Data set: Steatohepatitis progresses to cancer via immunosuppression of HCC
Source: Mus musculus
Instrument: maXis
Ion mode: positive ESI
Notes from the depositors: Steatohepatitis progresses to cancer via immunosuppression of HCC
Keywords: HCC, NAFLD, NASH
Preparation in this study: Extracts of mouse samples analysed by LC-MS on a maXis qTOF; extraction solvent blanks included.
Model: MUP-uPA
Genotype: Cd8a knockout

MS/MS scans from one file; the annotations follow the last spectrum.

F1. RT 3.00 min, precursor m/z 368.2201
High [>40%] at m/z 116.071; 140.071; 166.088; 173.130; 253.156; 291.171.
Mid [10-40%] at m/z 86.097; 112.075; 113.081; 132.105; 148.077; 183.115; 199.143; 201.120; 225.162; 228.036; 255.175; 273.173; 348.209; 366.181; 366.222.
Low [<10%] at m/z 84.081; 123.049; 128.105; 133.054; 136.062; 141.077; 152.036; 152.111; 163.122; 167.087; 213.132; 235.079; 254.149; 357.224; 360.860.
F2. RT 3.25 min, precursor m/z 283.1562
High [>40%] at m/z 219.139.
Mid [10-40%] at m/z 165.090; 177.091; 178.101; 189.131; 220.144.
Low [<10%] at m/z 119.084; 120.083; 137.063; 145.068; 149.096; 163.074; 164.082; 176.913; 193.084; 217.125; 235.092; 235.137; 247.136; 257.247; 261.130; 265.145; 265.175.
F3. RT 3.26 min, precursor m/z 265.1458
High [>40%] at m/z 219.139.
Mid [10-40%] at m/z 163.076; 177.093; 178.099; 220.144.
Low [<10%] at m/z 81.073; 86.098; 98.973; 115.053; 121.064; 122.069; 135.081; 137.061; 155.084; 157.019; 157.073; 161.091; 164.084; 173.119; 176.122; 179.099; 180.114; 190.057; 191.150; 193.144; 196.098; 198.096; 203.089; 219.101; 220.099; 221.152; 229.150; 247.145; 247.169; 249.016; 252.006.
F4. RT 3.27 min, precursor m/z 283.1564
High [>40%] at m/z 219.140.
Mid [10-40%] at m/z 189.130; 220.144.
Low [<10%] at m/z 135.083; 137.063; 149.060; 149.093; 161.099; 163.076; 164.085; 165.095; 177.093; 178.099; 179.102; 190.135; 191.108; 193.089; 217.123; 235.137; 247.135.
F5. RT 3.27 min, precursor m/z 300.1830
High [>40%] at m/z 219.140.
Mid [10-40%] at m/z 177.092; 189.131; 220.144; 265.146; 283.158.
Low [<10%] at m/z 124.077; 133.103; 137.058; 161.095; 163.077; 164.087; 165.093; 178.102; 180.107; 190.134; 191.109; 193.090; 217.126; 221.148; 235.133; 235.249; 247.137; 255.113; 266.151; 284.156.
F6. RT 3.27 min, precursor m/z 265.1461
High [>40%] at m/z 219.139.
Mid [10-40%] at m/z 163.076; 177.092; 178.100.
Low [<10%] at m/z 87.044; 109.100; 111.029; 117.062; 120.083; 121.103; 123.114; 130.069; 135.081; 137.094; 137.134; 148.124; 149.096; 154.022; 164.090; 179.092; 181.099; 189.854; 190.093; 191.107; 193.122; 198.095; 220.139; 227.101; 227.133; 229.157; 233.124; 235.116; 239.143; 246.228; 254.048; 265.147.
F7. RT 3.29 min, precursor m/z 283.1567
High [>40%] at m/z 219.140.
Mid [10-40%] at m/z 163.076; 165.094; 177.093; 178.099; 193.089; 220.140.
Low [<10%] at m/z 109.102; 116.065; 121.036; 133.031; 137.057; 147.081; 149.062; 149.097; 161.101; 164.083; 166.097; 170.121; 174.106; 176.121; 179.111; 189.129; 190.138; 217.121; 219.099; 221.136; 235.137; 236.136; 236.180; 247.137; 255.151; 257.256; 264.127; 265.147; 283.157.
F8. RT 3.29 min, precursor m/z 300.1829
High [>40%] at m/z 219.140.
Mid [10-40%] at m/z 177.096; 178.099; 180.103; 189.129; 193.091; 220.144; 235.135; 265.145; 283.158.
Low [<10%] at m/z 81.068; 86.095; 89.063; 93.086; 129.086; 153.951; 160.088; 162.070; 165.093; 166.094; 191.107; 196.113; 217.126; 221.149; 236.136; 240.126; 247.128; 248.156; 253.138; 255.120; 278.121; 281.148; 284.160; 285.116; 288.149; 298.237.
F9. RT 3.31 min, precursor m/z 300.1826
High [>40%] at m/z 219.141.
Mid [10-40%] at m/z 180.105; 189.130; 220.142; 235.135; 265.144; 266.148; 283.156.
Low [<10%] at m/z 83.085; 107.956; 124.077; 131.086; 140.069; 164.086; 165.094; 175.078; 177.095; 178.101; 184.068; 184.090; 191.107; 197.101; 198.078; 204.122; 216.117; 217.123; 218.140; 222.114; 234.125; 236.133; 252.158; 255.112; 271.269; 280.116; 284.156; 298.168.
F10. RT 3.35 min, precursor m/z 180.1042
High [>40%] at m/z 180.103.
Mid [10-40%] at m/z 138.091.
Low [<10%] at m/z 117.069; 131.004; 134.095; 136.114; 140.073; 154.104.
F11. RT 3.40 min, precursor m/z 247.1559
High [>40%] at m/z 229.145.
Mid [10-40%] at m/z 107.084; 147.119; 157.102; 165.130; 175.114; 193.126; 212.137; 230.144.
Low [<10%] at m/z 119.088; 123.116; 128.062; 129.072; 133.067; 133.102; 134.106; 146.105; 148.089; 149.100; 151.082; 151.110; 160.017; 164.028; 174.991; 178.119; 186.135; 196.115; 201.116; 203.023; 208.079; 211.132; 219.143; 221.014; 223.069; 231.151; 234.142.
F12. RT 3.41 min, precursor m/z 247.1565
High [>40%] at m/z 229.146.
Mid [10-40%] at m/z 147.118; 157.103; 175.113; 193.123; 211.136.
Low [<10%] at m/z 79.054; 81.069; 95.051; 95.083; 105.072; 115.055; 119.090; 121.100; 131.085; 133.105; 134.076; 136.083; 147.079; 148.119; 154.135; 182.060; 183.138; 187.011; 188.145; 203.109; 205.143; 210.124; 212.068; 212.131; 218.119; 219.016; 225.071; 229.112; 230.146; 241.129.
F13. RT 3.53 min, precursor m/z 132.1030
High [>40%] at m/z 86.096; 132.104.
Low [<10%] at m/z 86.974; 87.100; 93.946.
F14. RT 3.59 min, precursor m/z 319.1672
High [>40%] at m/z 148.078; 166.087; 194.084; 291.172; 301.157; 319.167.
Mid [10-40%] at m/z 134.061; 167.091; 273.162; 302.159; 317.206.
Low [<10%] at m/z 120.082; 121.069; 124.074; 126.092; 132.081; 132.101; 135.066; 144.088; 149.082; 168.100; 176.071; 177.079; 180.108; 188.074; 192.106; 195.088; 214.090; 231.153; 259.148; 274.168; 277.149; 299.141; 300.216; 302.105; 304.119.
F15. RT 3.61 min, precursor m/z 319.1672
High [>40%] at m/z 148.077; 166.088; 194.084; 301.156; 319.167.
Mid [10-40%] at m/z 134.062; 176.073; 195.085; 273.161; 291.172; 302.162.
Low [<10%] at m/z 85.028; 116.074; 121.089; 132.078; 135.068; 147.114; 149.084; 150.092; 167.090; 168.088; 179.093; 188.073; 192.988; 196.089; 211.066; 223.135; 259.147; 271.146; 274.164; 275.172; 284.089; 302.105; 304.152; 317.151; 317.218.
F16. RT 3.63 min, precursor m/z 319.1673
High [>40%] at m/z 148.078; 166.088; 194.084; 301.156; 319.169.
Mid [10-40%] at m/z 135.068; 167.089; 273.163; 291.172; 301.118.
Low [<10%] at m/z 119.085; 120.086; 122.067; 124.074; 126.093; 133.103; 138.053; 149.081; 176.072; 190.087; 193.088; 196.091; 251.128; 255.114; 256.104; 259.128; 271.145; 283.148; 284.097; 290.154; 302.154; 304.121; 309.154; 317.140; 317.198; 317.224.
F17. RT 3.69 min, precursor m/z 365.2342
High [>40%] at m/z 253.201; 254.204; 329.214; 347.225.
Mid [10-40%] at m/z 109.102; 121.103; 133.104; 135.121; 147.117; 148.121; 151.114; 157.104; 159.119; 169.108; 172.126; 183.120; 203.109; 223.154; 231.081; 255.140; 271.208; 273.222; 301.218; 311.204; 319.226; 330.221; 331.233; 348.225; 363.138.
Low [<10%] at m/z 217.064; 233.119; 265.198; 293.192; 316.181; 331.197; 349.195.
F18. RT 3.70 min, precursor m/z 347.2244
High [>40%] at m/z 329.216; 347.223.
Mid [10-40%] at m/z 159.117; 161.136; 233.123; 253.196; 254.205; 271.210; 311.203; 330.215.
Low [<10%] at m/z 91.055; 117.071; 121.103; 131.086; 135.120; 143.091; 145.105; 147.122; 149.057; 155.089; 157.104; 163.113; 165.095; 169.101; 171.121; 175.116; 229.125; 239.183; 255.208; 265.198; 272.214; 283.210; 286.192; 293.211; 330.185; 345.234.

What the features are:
F1 (368.2201): Likely formula C18H29N3O5 ([M+H]+, ion C18H30N3O5+). Class: Polypeptides.
Candidates for C18H29N3O5 [M+H]+, with the chance of each: CCC(C)C(NC(=O)C1CCCN1C(C)=O)C(=O)N1CCCC1C(=O)O (in silico), p=0.09; CC(=O)N1CCCC1C(=O)NC(CC(C)C)C(=O)N1CCCC1C(=O)O (in silico), p=0.05; not listed, p=0.86
F2 (283.1562): Likely formula C15H22O5 ([M+H]+, ion C15H23O5+).
F3 (265.1458): Composition C15H21O4+; not identified further.
F4 (283.1564): Likely formula C15H22O5 ([M+H]+, ion C15H23O5+).
F5 (300.1830): Likely formula C15H22O5 ([M+NH4]+, ion C15H26NO5+).
F6 (265.1461): Composition C15H21O4+; not identified further.
F7 (283.1567): Likely formula C15H22O5 ([M+H]+, ion C15H23O5+).
F8 (300.1829): Likely formula C15H22O5 ([M+NH4]+, ion C15H26NO5+).
F9 (300.1826): Likely formula C15H22O5 ([M+NH4]+, ion C15H26NO5+).
F10 (180.1042): Likely formula C10H13NO2 ([M+H]+, ion C10H14NO2+).
Candidates for C10H13NO2 [M+H]+, with the chance of each: phenacetin, CCOc1ccc(NC(C)=O)cc1, p=0.19; not listed, p=0.81
F11 (247.1559): Likely formula C12H22O5 ([M+H]+, ion C12H23O5+).
Candidates for C12H22O5 [M+H]+, with the chance of each: 3-hydroxydodecanedioic acid, O=C(O)CCCCCCCCC(O)CC(=O)O, p=0.30; 6-hydroxydodecanedioic acid, O=C(O)CCCCCC(O)CCCCC(=O)O, p=0.05; 5-hydroxydodecanedioic acid, O=C(O)CCCCCCC(O)CCCC(=O)O, p=0.05; 4-hydroxydodecanedioic acid, O=C(O)CCCCCCCC(O)CCC(=O)O (in silico), p=0.05; not listed, p=0.55
F12 (247.1565): Likely formula C12H22O5 ([M+H]+, ion C12H23O5+).
Candidates for C12H22O5 [M+H]+, with the chance of each: 3-hydroxydodecanedioic acid, O=C(O)CCCCCCCCC(O)CC(=O)O, p=0.30; 6-hydroxydodecanedioic acid, O=C(O)CCCCCC(O)CCCCC(=O)O, p=0.05; 5-hydroxydodecanedioic acid, O=C(O)CCCCCCC(O)CCCC(=O)O, p=0.05; 4-hydroxydodecanedioic acid, O=C(O)CCCCCCCC(O)CCC(=O)O (in silico), p=0.05; not listed, p=0.55
F13 (132.1030): Likely formula C6H13NO2 ([M+H]+, ion C6H14NO2+). Class: Carboxylic acids and derivatives.
Candidates for C6H13NO2 [M+H]+, with the chance of each: Leucine, CC(C)CC(N)C(=O)O, p=0.30; Isoleucine, CCC(C)C(N)C(=O)O, p=0.05; not listed, p=0.65
F14 (319.1672): Main product ions: 166.087 C9H12NO2+, 148.078 C9H10NO+. Composition C17H23N2O4+; not identified further.
F15 (319.1672): Composition C17H23N2O4+; not identified further.
F16 (319.1673): Composition C17H23N2O4+; not identified further.
F17 (365.2342): Composition C21H33O5+; not identified further.
Candidates for C21H32O5 [M+H]+, with the chance of each: Tetrahydrocortisone, CC12CCC(O)CC1CCC1C2C(=O)CC2(C)C1CCC2(O)C(=O)CO, p=0.07; Tetrahydroaldosterone, CC12CCC(O)CC1CCC1C2C2CC3(C(O)O2)C(C(=O)CO)CCC13, p=0.05; not listed, p=0.88
F18 (347.2244): Composition C21H31O4+; not identified further. Class: Steroids and steroid derivatives.
